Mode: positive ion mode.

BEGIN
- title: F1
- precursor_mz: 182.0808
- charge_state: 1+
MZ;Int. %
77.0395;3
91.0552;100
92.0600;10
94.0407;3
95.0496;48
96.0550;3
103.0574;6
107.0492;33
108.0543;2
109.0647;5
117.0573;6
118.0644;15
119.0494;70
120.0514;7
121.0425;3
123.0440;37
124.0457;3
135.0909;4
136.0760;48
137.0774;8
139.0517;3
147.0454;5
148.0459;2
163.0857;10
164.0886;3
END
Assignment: C9H11NO3, seen as [M+H]+. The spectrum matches Tyrosine, NC(Cc1ccc(O)cc1)C(=O)O (MSI level 2). Stereochemistry is not determined. tR 0.3 min.

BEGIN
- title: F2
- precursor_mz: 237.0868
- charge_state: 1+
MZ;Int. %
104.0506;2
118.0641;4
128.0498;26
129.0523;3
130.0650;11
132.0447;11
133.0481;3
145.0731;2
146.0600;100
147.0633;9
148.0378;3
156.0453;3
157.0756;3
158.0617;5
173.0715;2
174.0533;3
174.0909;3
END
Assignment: Fragment formulas: 146.0600 C9H8NO+, 132.0447 C8H6NO+, 130.0650 C9H8N+, 128.0498 C9H6N+. Likely formula C11H12N2O4 ([M+H]+, ion C11H13N2O4+). tR 0.4 min.
Ranked candidates for C11H12N2O4 [M+H]+: 3-(3-hydroxy-2-oxo-2,3-dihydro-1H-indol-3-yl)-alanine, NC(CC1(O)C(=O)Nc2ccccc21)C(=O)O (31%); O=C(O)C1CC2c3ccccc3N(O)C2(O)N1 (11%); 2-amino-3-(3,4-dihydroxyindol-3-yl)propanoic acid, NC(CC1(O)C=Nc2cccc(O)c21)C(=O)O (4%); not listed (54%)

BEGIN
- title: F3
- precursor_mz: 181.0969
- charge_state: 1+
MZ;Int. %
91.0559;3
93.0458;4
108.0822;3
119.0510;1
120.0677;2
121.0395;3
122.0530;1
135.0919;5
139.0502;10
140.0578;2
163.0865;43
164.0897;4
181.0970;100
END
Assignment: Fragment formulas: 163.0865 C9H11N2O+, 139.0502 C6H7N2O2+, 135.0919 C8H11N2+, 121.0395 C6H5N2O+. The ion is C9H13N2O2+. tR 0.4 min.

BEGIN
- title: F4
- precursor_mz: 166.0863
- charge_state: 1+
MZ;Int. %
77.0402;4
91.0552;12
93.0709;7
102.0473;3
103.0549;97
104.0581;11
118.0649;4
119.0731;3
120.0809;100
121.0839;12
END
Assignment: The precursor loses CH2O2 (formic acid (or H2O + CO)) to 120.0809. Marker ions: 120.0809 phenylalanine immonium. C9H11NO2, seen as [M+H]+. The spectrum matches Phenylalanine, NC(Cc1ccccc1)C(=O)O (MSI level 2). tR 0.5 min.

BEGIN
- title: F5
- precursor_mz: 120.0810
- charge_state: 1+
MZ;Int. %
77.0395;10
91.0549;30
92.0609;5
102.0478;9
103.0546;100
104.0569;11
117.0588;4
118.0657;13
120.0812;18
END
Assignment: Fragments: 103.0546 C8H7+, 91.0549 C7H7+. The ion is C8H10N+. tR 0.5 min.

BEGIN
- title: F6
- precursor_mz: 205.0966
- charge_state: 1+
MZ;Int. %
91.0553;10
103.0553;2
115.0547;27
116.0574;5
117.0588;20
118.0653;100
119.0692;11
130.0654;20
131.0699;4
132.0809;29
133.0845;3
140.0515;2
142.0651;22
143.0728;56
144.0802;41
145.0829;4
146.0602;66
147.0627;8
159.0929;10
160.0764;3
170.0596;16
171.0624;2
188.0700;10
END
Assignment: C11H12N2O2, seen as [M+H]+. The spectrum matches Tryptophan, NC(Cc1c[nH]c2ccccc12)C(=O)O (MSI level 2). tR 0.8 min.

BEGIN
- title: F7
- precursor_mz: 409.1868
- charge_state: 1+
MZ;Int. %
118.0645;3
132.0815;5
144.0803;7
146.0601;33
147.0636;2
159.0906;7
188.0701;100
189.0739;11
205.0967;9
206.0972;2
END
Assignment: Fragments: 205.0967 C11H13N2O2+, 188.0701 C11H10NO2+, 146.0601 C9H8NO+. The ion is C22H25N4O4+. tR 0.9 min.
Ranked candidates for C11H12N2O2 [2M+H]+: Tryptophan, NC(Cc1c[nH]c2ccccc12)C(=O)O (30%); not listed (70%)

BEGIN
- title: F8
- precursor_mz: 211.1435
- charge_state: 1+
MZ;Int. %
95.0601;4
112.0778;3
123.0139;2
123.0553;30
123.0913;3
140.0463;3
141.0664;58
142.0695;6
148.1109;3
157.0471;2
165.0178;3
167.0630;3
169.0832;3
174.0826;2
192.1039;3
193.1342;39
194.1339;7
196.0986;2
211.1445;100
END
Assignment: Likely formula C11H18N2O2 ([M+H]+, ion C11H19N2O2+). tR 2.7 min.
Ranked candidates for C11H18N2O2 [M+H]+: Cc1cc(C(=O)OCCC(C)C)nn1C (in silico) (13%); not listed (87%)

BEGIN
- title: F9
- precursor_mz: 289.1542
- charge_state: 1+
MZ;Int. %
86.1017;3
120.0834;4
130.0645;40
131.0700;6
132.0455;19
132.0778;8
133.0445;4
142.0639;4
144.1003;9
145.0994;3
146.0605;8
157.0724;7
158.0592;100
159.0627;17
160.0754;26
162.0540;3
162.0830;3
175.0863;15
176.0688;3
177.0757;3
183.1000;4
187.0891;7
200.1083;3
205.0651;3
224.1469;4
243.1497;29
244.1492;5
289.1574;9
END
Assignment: Likely formula C16H20N2O3 ([M+H]+, ion C16H21N2O3+). tR 2.8 min.
Ranked candidates for C16H20N2O3 [M+H]+: CC(C)CC1NC(C(=O)O)CC12C(=O)Nc1ccccc12 (in silico) (18%); not listed (82%)

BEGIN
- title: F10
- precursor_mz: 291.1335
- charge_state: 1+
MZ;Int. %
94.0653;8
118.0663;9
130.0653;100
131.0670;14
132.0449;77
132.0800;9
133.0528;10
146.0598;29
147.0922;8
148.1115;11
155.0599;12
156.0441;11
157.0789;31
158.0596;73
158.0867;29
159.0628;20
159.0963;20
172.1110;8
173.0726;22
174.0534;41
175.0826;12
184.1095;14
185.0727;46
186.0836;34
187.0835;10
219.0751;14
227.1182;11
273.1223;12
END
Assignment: Fragments: 158.0596 C10H8NO+, 146.0598 C9H8NO+, 132.0449 C8H6NO+, 130.0653 C9H8N+. Likely formula C15H18N2O4 ([M+H]+, ion C15H19N2O4+). tR 3.4 min.

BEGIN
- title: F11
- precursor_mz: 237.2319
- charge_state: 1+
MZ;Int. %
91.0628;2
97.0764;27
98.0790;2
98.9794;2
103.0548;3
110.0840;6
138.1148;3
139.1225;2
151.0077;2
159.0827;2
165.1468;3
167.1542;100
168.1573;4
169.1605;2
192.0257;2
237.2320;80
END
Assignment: The ion is C15H29N2+. tR 4.5 min.
Ranked candidates for C15H29N2 [M]+: 2-ethyl-1,3-dipentylimidazol-1-ium, CCCCCn1cc[n+](CCCCC)c1CC (30%); 2-hexyl-1-methyl-3-pentylimidazol-1-ium, CCCCCCc1n(CCCCC)cc[n+]1C (5%); not listed (65%)

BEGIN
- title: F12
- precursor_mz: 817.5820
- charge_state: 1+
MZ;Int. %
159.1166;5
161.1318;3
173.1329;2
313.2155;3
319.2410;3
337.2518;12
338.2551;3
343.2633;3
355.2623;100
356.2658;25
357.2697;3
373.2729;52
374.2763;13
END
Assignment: Fragment formulas: 373.2729 C24H37O3+, 355.2623 C24H35O2+, 337.2518 C24H33O+. The ion is C48H81O10+. tR 4.8 min.
Ranked candidates for C24H40O5 [2M+H]+: cholic acid, CC(CCC(=O)O)C1CCC2C3C(O)CC4CC(O)CCC4(C)C3CC(O)C12C (30%); not listed (70%)

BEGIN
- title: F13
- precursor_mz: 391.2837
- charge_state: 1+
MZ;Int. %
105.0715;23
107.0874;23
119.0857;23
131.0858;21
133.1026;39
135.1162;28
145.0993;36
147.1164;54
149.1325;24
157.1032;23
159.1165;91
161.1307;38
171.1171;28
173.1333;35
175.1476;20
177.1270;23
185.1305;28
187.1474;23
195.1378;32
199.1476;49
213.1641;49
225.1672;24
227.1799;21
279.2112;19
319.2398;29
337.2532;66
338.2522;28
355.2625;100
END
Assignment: Likely formula C24H38O4 ([M+H]+, ion C24H39O4+). tR 4.8 min.
Ranked candidates: CC(CCC(=O)O)C1CCC2C3CC(=O)C4CC(O)CCC4(C)C3CCC12C as [M+H]+ (16%); 3beta,7beta-Dihydroxychol-5-en-24-oic Acid, CC(CCC(=O)O)C1CCC2C3C(O)C=C4CC(O)CCC4(C)C3CCC12C as [M+H]+ (6%); Muricholic acid, CC(CCC(=O)O)C1CCC2C3C(O)C(O)C4CC(O)CCC4(C)C3CCC12C as [M+H-H2O]+ (4%); 12alpha-hydroxy-3-oxo-5beta-cholan-24-oate, CC(CCC(=O)O)C1CCC2C3CCC4CC(=O)CCC4(C)C3CC(O)C12C as [M+H]+ (4%); not listed (70%)

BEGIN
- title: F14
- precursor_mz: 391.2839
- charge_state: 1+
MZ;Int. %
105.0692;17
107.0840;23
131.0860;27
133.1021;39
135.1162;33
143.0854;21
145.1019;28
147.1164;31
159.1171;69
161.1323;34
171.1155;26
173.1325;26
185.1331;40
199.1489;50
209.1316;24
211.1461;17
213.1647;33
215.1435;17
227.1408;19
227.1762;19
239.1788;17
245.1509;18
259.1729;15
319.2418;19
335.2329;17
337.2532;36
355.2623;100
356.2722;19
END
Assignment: The ion is C24H39O4+. tR 4.9 min.

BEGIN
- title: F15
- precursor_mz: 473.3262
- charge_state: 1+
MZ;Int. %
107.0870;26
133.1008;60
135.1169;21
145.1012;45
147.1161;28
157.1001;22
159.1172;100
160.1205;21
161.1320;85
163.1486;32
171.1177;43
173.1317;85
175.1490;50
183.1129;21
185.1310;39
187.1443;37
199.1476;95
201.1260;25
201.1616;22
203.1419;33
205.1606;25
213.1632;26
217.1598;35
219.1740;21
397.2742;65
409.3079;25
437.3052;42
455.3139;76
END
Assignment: Main product ions: 455.3139 C29H43O4+, 397.2742 C26H37O3+, 199.1476 C15H19+, 173.1317 C13H17+, 161.1320 C12H17+, 159.1172 C12H15+. The ion is C29H45O5+. tR 5.1 min.

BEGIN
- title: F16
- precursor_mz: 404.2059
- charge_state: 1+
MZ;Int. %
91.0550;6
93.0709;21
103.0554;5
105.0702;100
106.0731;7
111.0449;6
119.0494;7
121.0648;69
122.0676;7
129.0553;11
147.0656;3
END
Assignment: Likely formula C22H26O6 ([M+NH4]+, ion C22H30NO6+). tR 5.3 min.
Ranked candidates for C22H26O6 [M+NH4]+: Cc1ccc(C2OC3COC(c4ccc(C)cc4)OC3C(C(O)CO)O2)cc1 (47%); Cc1ccc(C2OCC(C(O)C(O)C3COC(c4ccc(C)cc4)O3)O2)cc1 (9%); Cc1ccccc1C1OC2COC(c3ccccc3C)OC2C(C(O)CO)O1 (4%); Cc1ccc(C2OCC(C3OC(c4ccc(C)cc4)OC3C(O)CO)O2)cc1 (3%); not listed (37%)

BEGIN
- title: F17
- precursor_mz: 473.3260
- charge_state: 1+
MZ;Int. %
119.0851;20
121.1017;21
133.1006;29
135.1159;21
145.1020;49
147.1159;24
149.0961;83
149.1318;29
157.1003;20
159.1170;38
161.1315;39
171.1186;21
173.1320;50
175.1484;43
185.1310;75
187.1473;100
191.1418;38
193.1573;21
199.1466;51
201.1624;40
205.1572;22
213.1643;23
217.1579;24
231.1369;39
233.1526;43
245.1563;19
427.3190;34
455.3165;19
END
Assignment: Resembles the [M+H]+ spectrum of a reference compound (C=C(C)C1CCC2(C(=O)O)CCC3(C)C(CCC4C5(C)CCC(=O)C(C)(C)C5C(O)CC43C)C12, m/z 471.3469); the precursor differs by +O -CH2. Ion C29H45O5+, neutral C29H44O5. The scaffold is a hypothesis. tR 5.3 min.

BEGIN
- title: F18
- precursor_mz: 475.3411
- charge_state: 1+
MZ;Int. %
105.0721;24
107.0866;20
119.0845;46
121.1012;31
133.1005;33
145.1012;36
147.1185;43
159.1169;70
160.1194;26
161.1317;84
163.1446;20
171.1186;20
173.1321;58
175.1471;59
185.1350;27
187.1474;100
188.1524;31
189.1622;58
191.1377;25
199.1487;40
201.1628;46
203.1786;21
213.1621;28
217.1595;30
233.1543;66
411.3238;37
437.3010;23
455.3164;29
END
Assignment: Fragment formulas: 187.1474 C14H19+, 161.1317 C12H17+, 159.1169 C12H15+. Likely formula C29H46O5 ([M+H]+, ion C29H47O5+). tR 5.3 min.

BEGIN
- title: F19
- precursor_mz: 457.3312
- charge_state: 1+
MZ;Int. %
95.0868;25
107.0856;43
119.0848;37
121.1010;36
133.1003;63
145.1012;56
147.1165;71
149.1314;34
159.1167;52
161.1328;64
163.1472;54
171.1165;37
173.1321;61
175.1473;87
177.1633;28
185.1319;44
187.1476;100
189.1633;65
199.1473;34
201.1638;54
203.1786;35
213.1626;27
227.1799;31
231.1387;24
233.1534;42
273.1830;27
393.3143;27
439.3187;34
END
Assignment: Assigned ions: 187.1476 C14H19+, 175.1473 C13H19+. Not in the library, but it fragments like Platanic acid (CC(=O)C1CCC2(C(=O)O)CCC3(C)C(CCC4C5(C)CCC(O)C(C)(C)C5CCC43C)C12) offset by -2.0157 = -H2. That gives C29H44O4 ([M+H]+). The link is tentative. tR 5.4 min.

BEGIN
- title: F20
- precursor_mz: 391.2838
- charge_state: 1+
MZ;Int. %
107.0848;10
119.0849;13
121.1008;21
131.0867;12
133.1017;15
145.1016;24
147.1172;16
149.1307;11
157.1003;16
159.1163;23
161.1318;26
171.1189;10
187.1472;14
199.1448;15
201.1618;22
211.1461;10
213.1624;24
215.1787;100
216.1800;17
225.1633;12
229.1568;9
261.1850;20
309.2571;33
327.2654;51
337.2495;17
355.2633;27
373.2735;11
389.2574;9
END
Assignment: Fragments: 355.2633 C24H35O2+, 309.2571 C23H33+, 215.1787 C16H23+, 213.1624 C16H21+, 161.1318 C12H17+, 145.1016 C11H13+. 12-Ketolithocholic acid, C24H38O4, [M+H]+, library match (level 2). SMILES CC(CCC(=O)O)C1CCC2C3CCC4CC(O)CCC4(C)C3CC(=O)C12C. tR 5.4 min.

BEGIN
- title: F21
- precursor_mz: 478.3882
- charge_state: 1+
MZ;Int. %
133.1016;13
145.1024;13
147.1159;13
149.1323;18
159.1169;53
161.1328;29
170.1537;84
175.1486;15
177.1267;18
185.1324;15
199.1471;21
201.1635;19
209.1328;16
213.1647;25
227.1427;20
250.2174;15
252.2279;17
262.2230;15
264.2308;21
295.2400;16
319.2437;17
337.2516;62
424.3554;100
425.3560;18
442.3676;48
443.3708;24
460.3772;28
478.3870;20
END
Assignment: The ion is C29H52NO4+. Class: Steroids and steroid derivatives. tR 5.5 min.

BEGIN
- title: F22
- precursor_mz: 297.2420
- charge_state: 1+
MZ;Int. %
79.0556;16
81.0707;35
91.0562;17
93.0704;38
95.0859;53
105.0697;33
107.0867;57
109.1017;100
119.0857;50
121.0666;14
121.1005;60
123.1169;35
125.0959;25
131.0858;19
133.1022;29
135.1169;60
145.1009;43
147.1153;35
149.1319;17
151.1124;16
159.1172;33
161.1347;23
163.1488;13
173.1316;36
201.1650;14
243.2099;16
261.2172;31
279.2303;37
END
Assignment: The ion is C18H33O3+. tR 5.6 min.

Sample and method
Organism or sample type: Mus musculus
Mass spectrometer: impact
Sample metadata: health: healthy; material: caecum tissue; extract: methanol-water (1:1); method: C18 RP-UHPLC, Bruker Maxis Impact, positive ESI
Dataset: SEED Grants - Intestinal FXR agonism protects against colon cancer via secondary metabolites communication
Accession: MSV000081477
